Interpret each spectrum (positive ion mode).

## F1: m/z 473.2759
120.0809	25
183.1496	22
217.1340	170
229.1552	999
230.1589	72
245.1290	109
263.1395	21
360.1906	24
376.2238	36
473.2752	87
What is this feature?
Ion C25H37N4O5+, likely [M+H]+ of C25H36N4O5; structure open. Likely class: Polypeptides. Eluted at 209 s.
Assigned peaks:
m/z 217.1340 C13H17N2O+
m/z 229.1552 C11H21N2O3+
m/z 245.1290 C14H17N2O2+
m/z 473.2752 C25H37N4O5+ (precursor)
Ranked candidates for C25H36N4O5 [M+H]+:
CCC(C)C(NC(=O)C1CCCN1C(=O)C(Cc1ccccc1)NC(=O)C1CCCN1)C(=O)O (in silico): 0.19
CC(C)CC(NC(=O)C1CCCN1C(=O)C(Cc1ccccc1)NC(=O)C1CCCN1)C(=O)O (in silico): 0.03
none of these: 0.78

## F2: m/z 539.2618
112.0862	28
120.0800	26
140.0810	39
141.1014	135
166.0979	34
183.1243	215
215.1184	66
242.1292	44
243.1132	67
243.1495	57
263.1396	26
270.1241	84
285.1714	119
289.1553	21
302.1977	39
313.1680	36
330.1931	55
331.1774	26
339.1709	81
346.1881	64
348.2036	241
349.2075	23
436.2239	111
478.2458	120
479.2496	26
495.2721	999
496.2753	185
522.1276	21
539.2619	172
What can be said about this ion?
Ion C27H35N6O6+, likely [M+H]+ of C27H34N6O6; structure open. Likely class: Carboxylic acids and derivatives. Eluted at 211 s.
Assigned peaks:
m/z 183.1243 C8H15N4O+
m/z 215.1184 C13H15N2O+
m/z 242.1292 C14H16N3O+
m/z 243.1132 C14H15N2O2+
m/z 243.1495 C15H19N2O+
m/z 270.1241 C15H16N3O2+
m/z 285.1714 C16H21N4O+
m/z 330.1931 C17H24N5O2+
m/z 339.1709 C20H23N2O3+
m/z 346.1881 C17H24N5O3+ (loss of C10H11NO3)
m/z 348.2036 C17H26N5O3+ (loss of C10H9NO3)
m/z 436.2239 C25H30N3O4+ (loss of C2H5N3O2)
m/z 478.2458 C26H32N5O4+ (loss of CH3NO2)
m/z 495.2721 C26H35N6O4+ (loss of CO2)
m/z 539.2619 C27H35N6O6+ (precursor)

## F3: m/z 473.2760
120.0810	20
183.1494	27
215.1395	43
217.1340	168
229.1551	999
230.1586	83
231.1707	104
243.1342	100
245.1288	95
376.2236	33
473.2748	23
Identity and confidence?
Ion C25H37N4O5+, likely [M+H]+ of C25H36N4O5; structure open. Likely class: Polypeptides. Eluted at 214 s.
Assigned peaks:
m/z 215.1395 C10H19N2O3+
m/z 217.1340 C13H17N2O+
m/z 229.1551 C11H21N2O3+
m/z 231.1707 C11H23N2O3+
m/z 243.1342 C11H19N2O4+
m/z 245.1288 C14H17N2O2+
m/z 473.2748 C25H37N4O5+ (precursor)
Ranked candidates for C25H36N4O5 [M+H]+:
CCC(C)C(NC(=O)C1CCCN1C(=O)C(Cc1ccccc1)NC(=O)C1CCCN1)C(=O)O (in silico): 0.19
CC(C)CC(NC(=O)C1CCCN1C(=O)C(Cc1ccccc1)NC(=O)C1CCCN1)C(=O)O (in silico): 0.03
none of these: 0.78

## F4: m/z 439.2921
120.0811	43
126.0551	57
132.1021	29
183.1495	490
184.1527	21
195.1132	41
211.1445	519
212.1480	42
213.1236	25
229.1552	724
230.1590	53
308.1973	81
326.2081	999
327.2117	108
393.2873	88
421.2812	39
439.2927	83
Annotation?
Ion C22H39N4O5+, likely [M+H]+ of C22H38N4O5; structure open. Likely class: Polypeptides. Eluted at 216 s.
Assigned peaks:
m/z 120.0811 C8H10N+
m/z 126.0551 C6H8NO2+
m/z 183.1495 C10H19N2O+
m/z 195.1132 C10H15N2O2+
m/z 211.1445 C11H19N2O2+
m/z 229.1552 C11H21N2O3+
m/z 308.1973 C16H26N3O3+ (loss of C6H13NO2)
m/z 326.2081 C16H28N3O4+ (loss of C6H11NO)
m/z 393.2873 C21H37N4O3+ (loss of CH2O2)
m/z 439.2927 C22H39N4O5+ (precursor)
Ranked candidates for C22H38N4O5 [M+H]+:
CC(C)CC(N)C(=O)N1CCCC1C(=O)N1CCCC1C(=O)NC(CC(C)C)C(=O)O: 0.09
CCC(C)C(N)C(=O)N1CCCC1C(=O)N1CCCC1C(=O)NC(CC(C)C)C(=O)O (in silico): 0.07
CCC(C)C(NC(=O)C1CCCN1C(=O)C1CCCN1C(=O)C(N)CC(C)C)C(=O)O (in silico): 0.04
CCC(C)C(N)C(=O)N1CCCC1C(=O)N1CCCC1C(=O)NC(C(=O)O)C(C)CC (in silico): 0.04
none of these: 0.76

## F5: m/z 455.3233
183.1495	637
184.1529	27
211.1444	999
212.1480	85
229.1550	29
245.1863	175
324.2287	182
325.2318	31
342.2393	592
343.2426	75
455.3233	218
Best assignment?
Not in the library, but it fragments like diprotin A (CCC(C)C(N)C(=O)N1CCCC1C(=O)NC(C(=O)O)C(C)CC) offset by +113.0841 = +C6H11NO. So [M+H]+ of C23H42N4O5. The scaffold is a hypothesis. Eluted at 218 s.
Assigned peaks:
m/z 183.1495 C10H19N2O+
m/z 211.1444 C11H19N2O2+
m/z 229.1550 C11H21N2O3+
m/z 245.1863 C12H25N2O3+
m/z 324.2287 C17H30N3O3+ (loss of C6H13NO2)
m/z 342.2393 C17H32N3O4+ (loss of C6H11NO)
m/z 455.3233 C23H43N4O5+ (precursor)

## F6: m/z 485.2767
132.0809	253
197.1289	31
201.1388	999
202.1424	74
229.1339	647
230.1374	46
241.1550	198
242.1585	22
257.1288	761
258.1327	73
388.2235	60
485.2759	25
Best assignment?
Ion C26H37N4O5+, likely [M+H]+ of C26H36N4O5; structure open. Likely class: Carboxylic acids and derivatives. Eluted at 222 s.
Assigned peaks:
m/z 132.0809 C9H10N+
m/z 201.1388 C13H17N2+
m/z 229.1339 C14H17N2O+
m/z 241.1550 C12H21N2O3+
m/z 257.1288 C15H17N2O2+
m/z 388.2235 C21H30N3O4+ (loss of C5H7NO)
m/z 485.2759 C26H37N4O5+ (precursor)

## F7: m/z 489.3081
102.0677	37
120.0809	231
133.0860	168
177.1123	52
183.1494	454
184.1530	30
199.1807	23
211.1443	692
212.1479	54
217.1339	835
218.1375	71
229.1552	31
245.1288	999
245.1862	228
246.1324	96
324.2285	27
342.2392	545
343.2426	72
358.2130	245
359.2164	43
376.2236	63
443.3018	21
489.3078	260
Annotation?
Ion C26H41N4O5+, likely [M+H]+ of C26H40N4O5; structure open. Likely class: Polypeptides. Eluted at 222 s.
Assigned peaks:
m/z 120.0809 C8H10N+
m/z 183.1494 C10H19N2O+
m/z 211.1443 C11H19N2O2+
m/z 217.1339 C13H17N2O+
m/z 245.1288 C14H17N2O2+
m/z 245.1862 C12H25N2O3+
m/z 342.2392 C17H32N3O4+ (loss of C9H9NO)
m/z 358.2130 C20H28N3O3+ (loss of C6H13NO2)
m/z 376.2236 C20H30N3O4+ (loss of C6H11NO)
m/z 489.3078 C26H41N4O5+ (precursor)

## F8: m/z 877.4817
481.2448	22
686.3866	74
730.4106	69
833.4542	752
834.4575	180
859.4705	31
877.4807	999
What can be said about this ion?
Ion C43H66N8NaO10+, likely [M+Na]+ of C43H66N8O10; structure open. Eluted at 227 s.
Assigned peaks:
m/z 730.4106 C34H57N7NaO9+ (loss of C9H9NO)
m/z 859.4705 C43H64N8NaO9+ (loss of H2O)
m/z 877.4807 C43H66N8NaO10+ (precursor)

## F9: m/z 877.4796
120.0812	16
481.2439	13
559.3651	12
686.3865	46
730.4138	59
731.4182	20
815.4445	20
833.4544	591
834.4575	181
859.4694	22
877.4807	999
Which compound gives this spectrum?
Ion C43H66N8NaO10+, likely [M+Na]+ of C43H66N8O10; structure open. Eluted at 228 s.

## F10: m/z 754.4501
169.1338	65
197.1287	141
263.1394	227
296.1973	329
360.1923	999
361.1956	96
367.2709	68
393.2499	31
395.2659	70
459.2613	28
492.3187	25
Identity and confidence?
Ion formula C39H60N7O8+; adduct and structure open. Likely class: Polypeptides. Eluted at 229 s.
Assigned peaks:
m/z 169.1338 C9H17N2O+
m/z 197.1287 C10H17N2O2+
m/z 263.1394 C14H19N2O3+
m/z 296.1973 C15H26N3O3+
m/z 367.2709 C19H35N4O3+

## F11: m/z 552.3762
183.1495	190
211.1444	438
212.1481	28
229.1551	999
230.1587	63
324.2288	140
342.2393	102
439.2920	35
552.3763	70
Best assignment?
Ion C28H50N5O6+, likely [M+H]+ of C28H49N5O6; structure open. Likely class: Carboxylic acids and derivatives. Eluted at 232 s.
Assigned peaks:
m/z 183.1495 C10H19N2O+
m/z 211.1444 C11H19N2O2+
m/z 229.1551 C11H21N2O3+
m/z 324.2288 C17H30N3O3+
m/z 342.2393 C17H32N3O4+
m/z 552.3763 C28H50N5O6+ (precursor)
Ranked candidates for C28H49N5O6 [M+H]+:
CC(C)CC(N)C(=O)N1CCCC1C(=O)NC(CC(C)C)C(=O)N1CCCC1C(=O)NC(CC(C)C)C(=O)O: 0.33
CCC(C)C(N)C(=O)N1CCCC1C(=O)NC(C(=O)N1CCCC1C(=O)NC(C(=O)O)C(C)CC)C(C)CC (in silico): 0.10
none of these: 0.57

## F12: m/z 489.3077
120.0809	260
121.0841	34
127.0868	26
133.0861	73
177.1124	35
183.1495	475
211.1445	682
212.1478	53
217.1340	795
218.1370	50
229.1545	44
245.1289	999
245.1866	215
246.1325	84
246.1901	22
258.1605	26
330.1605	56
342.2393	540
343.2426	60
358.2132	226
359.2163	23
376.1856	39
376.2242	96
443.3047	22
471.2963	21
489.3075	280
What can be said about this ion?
Ion C26H41N4O5+, likely [M+H]+ of C26H40N4O5; structure open. Likely class: Polypeptides. Eluted at 232 s.
Assigned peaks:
m/z 120.0809 C8H10N+
m/z 183.1495 C10H19N2O+
m/z 211.1445 C11H19N2O2+
m/z 217.1340 C13H17N2O+
m/z 229.1545 C11H21N2O3+
m/z 245.1289 C14H17N2O2+
m/z 245.1866 C12H25N2O3+
m/z 342.2393 C17H32N3O4+ (loss of C9H9NO)
m/z 358.2132 C20H28N3O3+ (loss of C6H13NO2)
m/z 376.2242 C20H30N3O4+ (loss of C6H11NO)
m/z 489.3075 C26H41N4O5+ (precursor)

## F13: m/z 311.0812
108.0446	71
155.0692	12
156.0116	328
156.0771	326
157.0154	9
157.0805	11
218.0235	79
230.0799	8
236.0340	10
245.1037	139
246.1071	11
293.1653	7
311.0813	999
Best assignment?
Level 2: Sulfadimethoxine | C12H14N4O4S | [M+H]+ | COc1cc(NS(=O)(=O)c2ccc(N)cc2)nc(OC)n1. Class: Benzene and substituted derivatives. Eluted at 234 s.
Assigned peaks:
m/z 108.0446 C6H6NO+
m/z 156.0116 C6H6NO2S+ (piece *S(=O)(=O)c1ccc(N)cc1)
m/z 156.0771 C6H10N3O2+ (piece *Nc1cc(OC)nc(OC)n1)
m/z 218.0235 C6H8N3O4S+ (piece *S(=O)(=O)Nc1cc(OC)nc(OC)n1)
m/z 245.1037 C12H13N4O2+ (loss of H2O2S)
m/z 311.0813 C12H15N4O4S+ (precursor)

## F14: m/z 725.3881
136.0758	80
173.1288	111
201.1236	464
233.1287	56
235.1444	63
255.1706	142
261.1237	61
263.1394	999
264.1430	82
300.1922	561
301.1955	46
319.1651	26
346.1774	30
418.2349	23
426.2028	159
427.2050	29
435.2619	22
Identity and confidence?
Ion C37H53N6O9+, likely [M+H]+ of C37H52N6O9; structure open. Likely class: Carboxylic acids and derivatives. Eluted at 236 s.
Assigned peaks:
m/z 136.0758 C8H10NO+
m/z 173.1288 C8H17N2O2+
m/z 201.1236 C9H17N2O3+
m/z 233.1287 C13H17N2O2+
m/z 235.1444 C13H19N2O2+
m/z 255.1706 C13H23N2O3+
m/z 261.1237 C14H17N2O3+
m/z 263.1394 C14H19N2O3+
m/z 300.1922 C14H26N3O4+
m/z 426.2028 C23H28N3O5+
Ranked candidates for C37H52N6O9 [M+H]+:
CC(C)CC(NC(=O)C(N)CO)C(=O)NC(C(=O)NC(Cc1ccc(O)cc1)C(=O)N1CCCC1C(=O)NC(Cc1ccccc1)C(=O)O)C(C)C (in silico): 0.10
none of these: 0.90

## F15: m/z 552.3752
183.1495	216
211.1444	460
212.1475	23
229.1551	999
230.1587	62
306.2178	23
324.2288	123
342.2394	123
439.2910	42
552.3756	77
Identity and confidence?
Ion C28H50N5O6+, likely [M+H]+ of C28H49N5O6; structure open. Likely class: Carboxylic acids and derivatives. Eluted at 237 s.
Assigned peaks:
m/z 183.1495 C10H19N2O+
m/z 211.1444 C11H19N2O2+
m/z 229.1551 C11H21N2O3+
m/z 324.2288 C17H30N3O3+
m/z 342.2394 C17H32N3O4+
m/z 439.2910 C22H39N4O5+ (loss of C6H11NO)
m/z 552.3756 C28H50N5O6+ (precursor)
Ranked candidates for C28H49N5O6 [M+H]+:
CC(C)CC(N)C(=O)N1CCCC1C(=O)NC(CC(C)C)C(=O)N1CCCC1C(=O)NC(CC(C)C)C(=O)O: 0.33
CCC(C)C(N)C(=O)N1CCCC1C(=O)NC(C(=O)N1CCCC1C(=O)NC(C(=O)O)C(C)CC)C(C)CC (in silico): 0.10
none of these: 0.57

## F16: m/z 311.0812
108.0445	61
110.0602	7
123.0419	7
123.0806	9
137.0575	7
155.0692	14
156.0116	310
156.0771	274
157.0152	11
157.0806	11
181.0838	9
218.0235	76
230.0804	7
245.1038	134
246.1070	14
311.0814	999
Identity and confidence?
Level 2: Sulfadimethoxine | C12H14N4O4S | [M+H]+ | COc1cc(NS(=O)(=O)c2ccc(N)cc2)nc(OC)n1. (Benzenoids / Benzene and substituted derivatives). Eluted at 239 s.
Assigned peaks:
m/z 108.0445 C6H6NO+
m/z 156.0116 C6H6NO2S+ (piece *S(=O)(=O)c1ccc(N)cc1)
m/z 156.0771 C6H10N3O2+ (piece *Nc1cc(OC)nc(OC)n1)
m/z 218.0235 C6H8N3O4S+ (piece *S(=O)(=O)Nc1cc(OC)nc(OC)n1)
m/z 245.1038 C12H13N4O2+ (loss of H2O2S)
m/z 311.0814 C12H15N4O4S+ (precursor)

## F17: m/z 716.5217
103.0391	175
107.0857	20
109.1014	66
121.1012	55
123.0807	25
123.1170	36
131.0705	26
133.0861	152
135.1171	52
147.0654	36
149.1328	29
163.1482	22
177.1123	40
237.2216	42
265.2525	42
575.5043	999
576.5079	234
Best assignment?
PE 34:2, C39H74NO8P, [M+H]+; phosphatidylethanolamine by its class-specific fragments. Sum composition; the individual chains are not resolved. Eluted at 476 s.
Assigned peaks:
m/z 103.0391 C4H7O3+
m/z 109.1014 C8H13+
m/z 121.1012 C9H13+
m/z 135.1171 C10H15+
m/z 237.2216 C16H29O+
m/z 265.2525 C18H33O+
m/z 575.5043 C37H67O4+ (loss of C2H8NO4P)

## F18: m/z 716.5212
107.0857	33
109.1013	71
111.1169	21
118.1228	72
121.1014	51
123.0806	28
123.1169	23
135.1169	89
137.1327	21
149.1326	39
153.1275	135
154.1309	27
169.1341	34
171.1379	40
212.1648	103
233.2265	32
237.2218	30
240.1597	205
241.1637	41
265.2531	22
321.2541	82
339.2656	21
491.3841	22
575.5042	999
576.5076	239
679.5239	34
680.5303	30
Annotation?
Level 3: PE 34:2 | C39H74NO8P | [M+H]+. Sum composition; the individual chains are not resolved. Eluted at 511 s.
Assigned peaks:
m/z 109.1013 C8H13+
m/z 118.1228 C6H16NO+
m/z 121.1014 C9H13+
m/z 135.1169 C10H15+
m/z 153.1275 C10H17O+
m/z 171.1379 C10H19O2+
m/z 212.1648 C12H22NO2+
m/z 240.1597 C13H22NO3+
m/z 575.5042 C37H67O4+ (loss of C2H8NO4P)

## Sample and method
Species: Paenibacillus sp. BK673
MS platform: Q Exactive
Study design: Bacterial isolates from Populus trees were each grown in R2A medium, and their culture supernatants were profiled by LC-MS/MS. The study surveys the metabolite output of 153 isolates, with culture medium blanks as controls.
Sample metadata: material: culture supernatant; strain: Paenibacillus sp. BK673; method: C18 reverse phase, positive mode, Q Exactive; medium: R2A; extract: methanol-water (1:1)
Title: Populus trees 153 microbial isolates
